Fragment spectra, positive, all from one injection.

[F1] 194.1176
**Major [over 30%]** 135.0442 [C8H7O2+ (C3H9N lost)]
**Moderate [10 to 30%]** 107.0481 [C7H7O+ (C4H9NO lost)]
**Minor [up to 10%]** 190.9588,171.0465,146.8459,136.0882,136.0459
ID: Composition C11H16NO2+; not identified further. tR 264 s.

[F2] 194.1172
**Major [over 30%]** 135.0443 [C8H7O2+ (C3H9N lost)],107.0498 [C7H7O+ (C4H9NO lost)]
**Moderate [10 to 30%]** 194.1210,108.0534
**Minor [up to 10%]** 178.0299,138.0138,137.0184,136.0463,89.0391 [C7H5+]
ID: Composition C11H16NO2+; not identified further. tR 315 s.
Candidates, with the chance of each: (4-carboxyphenyl)methyl-trimethylazanium, C[N+](C)(C)Cc1ccc(C(=O)O)cc1 as [M]+, p=14%; 2-phenyl-2-(trimethylazaniumyl)acetate, C[N+](C)(C)C(C(=O)[O-])c1ccccc1 as [M+H]+, p=3%; C[N+](C)(C)CC(=O)c1ccc(O)cc1 as [M]+ (in silico), p=3%; something else, p=80%

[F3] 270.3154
**Major [over 30%]** 270.3147 [precursor],186.2211 [C12H28N+ (C6H12 lost)]
**Minor [up to 10%]** 245.0609,213.1119,210.9274,187.2245,184.2052 [C12H26N+ (C6H14 lost)],181.0528,157.0137,156.8864,114.1230,102.1268 [C6H16N+],85.1001,85.0437,83.0847,82.9463
ID: Composition C18H40N+; not identified further. Likely class: Organonitrogen compounds. tR 324 s.

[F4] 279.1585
**Major [over 30%]** 149.0229 [C8H5O3+]
**Moderate [10 to 30%]** 121.0253,117.0697 [C9H9+]
**Minor [up to 10%]** 249.1255,208.1335,151.0964 [C6H15O4+],132.0759,109.1023,93.0698 [C7H9+]
ID: Likely formula C16H22O4 ([M+H]+, ion C16H23O4+). Likely class: Benzene and substituted derivatives. tR 392 s.
Candidates for C16H22O4 [M+H]+, with the chance of each: Dibutyl phthalate, CCCCOC(=O)c1ccccc1C(=O)OCCCC, p=47%; Diisobutyl phthalate, CC(C)COC(=O)c1ccccc1C(=O)OCC(C)C, p=10%; Octyl hydrogen phthalate, CCCCCCCCOC(=O)c1ccccc1C(=O)O, p=4%; something else, p=39%

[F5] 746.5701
**Major [over 30%]** 606.5516,605.5466 [C39H73O4+],200.9507,184.0721 [C9H12O4+•]
**Moderate [10 to 30%]** 607.5571,185.0727
**Minor [up to 10%]** 742.5879,742.5398,725.5152,630.6086,607.2776,603.5369 [C39H71O4+],591.0424,584.6765,544.8646,465.2221,410.8665,408.9614,377.2456,345.2505,343.2172,336.9241,336.8431,320.8546,267.2665,216.9419,206.8915,186.0758,165.0798,164.0100 [C4H7NO4P+],146.9829,138.0524,128.9500,109.0273,96.0901,80.9481
ID: Composition C41H81NO8P+; not identified further. Likely class: Glycerophospholipids. tR 396 s.

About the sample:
MS platform: maXis
This injection: method: polar C18 reverse phase, positive ESI, maXis Q-ToF; run type: pooled QC
Data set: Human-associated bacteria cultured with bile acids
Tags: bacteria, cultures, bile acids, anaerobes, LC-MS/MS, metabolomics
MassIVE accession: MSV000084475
